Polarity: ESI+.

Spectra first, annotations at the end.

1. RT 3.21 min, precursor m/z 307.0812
[85.029,10] [C4H5O2+]
[96.021,5]
[119.050,11] [C8H7O+ loss of C7H8O6]
[127.038,5]
[147.044,100] [C9H7O2+ loss of C6H8O5]
[162.204,5]
[163.039,6] [C9H7O3+ loss of C6H8O4]
[187.061,5] [C8H11O5+ loss of C7H4O2]
[188.243,5]
[275.342,5]
2. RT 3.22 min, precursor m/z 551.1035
[85.029,11] [C4H5O2+]
[87.008,5] [C3H3O3+]
[109.029,7] [C6H5O2+]
[127.039,10] [C6H7O3+]
[303.050,100] [C15H11O7+]
3. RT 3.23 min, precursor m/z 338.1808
[61.029,9] [C2H5O2+]
[65.942,4]
[69.034,14] [C4H5O+]
[85.029,79] [C4H5O2+]
[95.086,57] [C7H11+]
[97.029,23] [C5H5O2+]
[109.029,9] [C6H5O2+]
[113.096,100] [C7H13O+]
[127.039,28] [C6H7O3+]
[132.036,4]
[145.050,28] [C6H9O4+ loss of C8H19NO4]
[159.102,13] [C8H15O3+ loss of C6H13NO5]
[163.061,8] [C6H11O5+ loss of C8H17NO3]
4. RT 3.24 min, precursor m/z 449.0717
[287.055,100] [C15H11O6+ loss of C5H6O6]
[317.030,45] [C15H9O8+ loss of C5H8O4]
5. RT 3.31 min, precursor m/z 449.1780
[287.058,5]
[287.125,90] [C15H20NaO4+ loss of C6H10O5]
[317.029,12]
[449.179,100] [C21H30NaO9+ precursor]
6. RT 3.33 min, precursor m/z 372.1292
[145.029,28] [C9H5O2+]
[177.055,100] [C10H9O3+ loss of C6H13NO6]
[349.030,4]
7. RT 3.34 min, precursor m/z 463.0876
[85.029,8] [C4H5O2+]
[287.055,100] [C15H11O6+ loss of C6H8O6]
8. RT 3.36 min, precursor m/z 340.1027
[55.055,14] [C4H7+]
[69.034,7] [C4H5O+]
[83.086,16] [C6H11+]
[85.029,6] [C4H5O2+]
[97.102,59] [C7H13+]
[107.086,7] [C8H11+]
[125.096,100] [C8H13O+]
[143.107,91]
[161.117,22]
[163.039,42] [C9H7O3+ loss of C6H11NO5]
9. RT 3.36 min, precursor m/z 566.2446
[69.071,15] [C5H9+]
[83.050,26] [C5H7O+]
[91.055,13] [C7H7+]
[97.065,32] [C6H9O+]
[105.070,20] [C8H9+]
[121.065,18] [C8H9O+]
[125.060,99] [C7H9O2+]
[143.070,78] [C7H11O3+]
[145.101,43] [C11H13+]
[151.075,22] [C9H11O2+]
[159.117,24] [C12H15+]
[169.101,16] [C13H13+]
[173.096,57] [C12H13O+]
[177.127,23] [C12H17O+]
[185.965,12]
[187.111,60]
[191.107,22] [C12H15O2+]
[205.122,66] [C13H17O2+]
[215.106,55]
[233.118,100] [C14H17O3+]
[233.140,13]
[251.128,59] [C14H19O4+]
[288.062,11]
[311.094,10] [C21H13NO2+•]
[315.750,9]
[387.165,15] [C18H27O9+ loss of C6H13NO5]
[516.095,10]
10. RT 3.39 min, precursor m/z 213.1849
[69.071,5] [C5H9+ loss of C8H16O2]
[81.071,9] [C6H9+ loss of C7H16O2]
[83.086,5] [C6H11+ loss of C7H14O2]
[93.070,5] [C7H9+ loss of C6H16O2]
[95.086,23] [C7H11+ loss of C6H14O2]
[97.102,7] [C7H13+ loss of C6H12O2]
[99.081,31] [C6H11O+ loss of C7H14O]
[107.086,27] [C8H11+ loss of C5H14O2]
[109.102,7] [C8H13+ loss of C5H12O2]
[111.081,15] [C7H11O+ loss of C6H14O]
[121.101,49]
[135.117,12] [C10H15+ loss of C3H10O2]
[137.133,8] [C10H17+ loss of C3H8O2]
[149.133,4] [C11H17+ loss of C2H8O2]
[177.164,100] [C13H21+ loss of 2 H2O]
[195.174,12] [C13H23O+ loss of H2O]
[213.185,10] [C13H25O2+ precursor]
11. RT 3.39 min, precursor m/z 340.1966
[55.055,11] [C4H7+]
[69.034,5] [C4H5O+]
[81.071,4] [C6H9+]
[83.086,14] [C6H11+]
[85.029,5] [C4H5O2+]
[97.102,50] [C7H13+]
[107.086,7] [C8H11+]
[125.096,99] [C8H13O+]
[143.107,100] [C8H15O2+ loss of C6H15NO6]
[161.117,24] [C8H17O3+ loss of C6H13NO5]
[163.039,29] [C9H7O3+ loss of C5H23NO5]
12. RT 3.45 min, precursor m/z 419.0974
[73.029,11] [C3H5O2+]
[287.055,100] [C15H11O6+ loss of C5H8O4]
13. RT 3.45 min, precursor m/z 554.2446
[72.006,8]
[93.071,14] [C7H9+]
[95.086,12] [C7H11+]
[107.086,9] [C8H11+]
[121.065,17] [C8H9O+]
[193.123,10] [C12H17O2+]
[199.112,14] [C14H15O+]
[217.123,43] [C14H17O2+]
[235.133,77] [C14H19O3+]
[253.143,100] [C14H21O4+]
[271.154,21] [C14H23O5+]
[357.155,32] [C17H25O8+ loss of C6H15NO6]
[374.988,10]
[375.164,22]
[413.331,9]
[514.586,8]
14. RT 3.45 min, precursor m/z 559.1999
[110.924,9]
[179.839,8]
[203.053,19] [C6H12NaO6+]
[293.136,27] [C14H22NaO5+]
[313.122,8]
[369.058,9]
[559.201,100] [C23H36NaO14+ precursor]
15. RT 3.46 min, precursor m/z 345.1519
[50.965,3]
[81.949,3]
[148.967,3]
[183.099,10] [C8H16NaO3+ loss of C6H10O5]
[185.043,4] [C6H10NaO5+ loss of C8H16O3]
[198.135,3]
[203.053,10] [C6H12NaO6+ loss of C8H14O2]
[300.736,3]
[345.152,100] [C14H26NaO8+ precursor]
16. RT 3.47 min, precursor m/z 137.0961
[72.001,47]
[91.055,48] [C7H7+ loss of C2H6O]
[94.041,51] [C6H6O+•]
[109.102,66] [C8H13+ loss of CO]
[109.864,42]
[122.036,69]
[122.073,90] [C8H10O+•]
[137.096,100] [C9H13O+ precursor]
17. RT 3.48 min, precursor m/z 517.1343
[135.045,6] [C8H7O2+]
[145.028,9] [C9H5O2+]
[163.039,100] [C9H7O3+]
18. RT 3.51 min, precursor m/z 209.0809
[55.019,5] [C3H3O+ loss of C8H10O3]
[65.039,5] [C5H5+ loss of C6H8O4]
[75.045,8] [C3H7O2+ loss of C8H6O2]
[85.029,6] [C4H5O2+ loss of C7H8O2]
[91.055,21] [C7H7+ loss of C4H6O4]
[93.034,30] [C6H5O+ loss of C5H8O3]
[93.070,13] [C7H9+ loss of C4H4O4]
[95.050,7] [C6H7O+ loss of C5H6O3]
[97.065,7] [C6H9O+ loss of C5H4O3]
[103.055,12] [C8H7+ loss of C3H6O4]
[106.042,59] [C7H6O+•]
[121.065,58] [C8H9O+ loss of C3H4O3]
[125.060,17] [C7H9O2+ loss of C4H4O2]
[134.036,8]
[137.060,6] [C8H9O2+ loss of C3H4O2]
[139.075,4] [C8H11O2+ loss of C3H2O2]
[149.060,100] [C9H9O2+ loss of C2H4O2]
[151.076,4] [C9H11O2+ loss of C2H2O2]
[153.055,4] [C8H9O3+ loss of C3H4O]
[153.091,20] [C9H13O2+ loss of C2O2]
[163.075,4] [C10H11O2+ loss of CH2O2]
[177.055,26] [C10H9O3+ loss of CH4O]
[181.086,19] [C10H13O3+ loss of CO]
[209.081,11] [C11H13O4+ precursor]

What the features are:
1 (307.0812): The ion is C15H15O7+. Class: Cinnamic acids and derivatives.
2 (551.1035): Quercetin 3-O-malonylglucoside, C24H22O15, [M+H]+, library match (level 2). SMILES O=C(O)CC(=O)OCC1OC(Oc2c(-c3ccc(O)c(O)c3)oc3cc(O)cc(O)c3c2=O)C(O)C(O)C1O Regioisomers cannot be ruled out by MS2.
3 (338.1808): Ion C14H28NO8+, likely [M+NH4]+ of C14H24O8; structure open.
4 (449.0717): Best ion formula, uncertain: C20H17O12+.
5 (449.1780): Ion C21H30NaO9+, likely [M+Na]+ of C21H30O9; structure open.
6 (372.1292): The ion is C16H22NO9+.
7 (463.0876): C21H18O12, seen as [M+H]+. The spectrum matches Kaempferol 3-glucuronide, O=C(O)C1OC(Oc2c(-c3ccc(O)cc3)oc3cc(O)cc(O)c3c2=O)C(O)C(O)C1O (MSI level 2). Regioisomers cannot be ruled out by MS2.
8 (340.1027): Precursor ion composition C15H18NO8+; no structure assigned.
9 (566.2446): The ion is C24H40NO14+.
10 (213.1849): The ion is C13H25O2+.
11 (340.1966): Ion C14H30NO8+, likely [M+NH4]+ of C14H26O8; structure open. Class: Fatty Acyls.
12 (419.0974): The ion is C20H19O10+.
13 (554.2446): Ion C23H40NO14+, likely [M+NH4]+ of C23H36O14; structure open.
14 (559.1999): Ion C23H36NaO14+, likely [M+Na]+ of C23H36O14; structure open. Another ion of the same compound would help confirm this.
15 (345.1519): Ion C14H26NaO8+, likely [M+Na]+ of C14H26O8; structure open. Another ion of the same compound would help confirm this.
16 (137.0961): The ion is C9H13O+.
17 (517.1343): [M+H]+ of C25H24O12: Isochlorogenic acid A, O=C(C=Cc1ccc(O)c(O)c1)OC1CC(O)(C(=O)O)CC(OC(=O)C=Cc2ccc(O)c(O)c2)C1O, or an isomer much like it.
Structure candidates for C25H24O12 [M+H]+, most likely first: Isochlorogenic acid A, O=C(C=Cc1ccc(O)c(O)c1)OC1CC(O)(C(=O)O)CC(OC(=O)C=Cc2ccc(O)c(O)c2)C1O: 42%; 3,4-di-O-caffeoylquinic acid, O=C(C=Cc1ccc(O)c(O)c1)OC1CC(O)(C(=O)O)CC(O)C1OC(=O)C=Cc1ccc(O)c(O)c1: 17%; Cynarin, O=C(C=Cc1ccc(O)c(O)c1)OC1CC(OC(=O)C=Cc2ccc(O)c(O)c2)(C(=O)O)CC(O)C1O: 13%; 1,4-Dicaffeoylquinic acid, O=C(C=Cc1ccc(O)c(O)c1)OC1C(O)CC(OC(=O)C=Cc2ccc(O)c(O)c2)(C(=O)O)CC1O: 6%; something else: 22%
18 (209.0809): The ion is C11H13O4+. May be an in-source fragment.
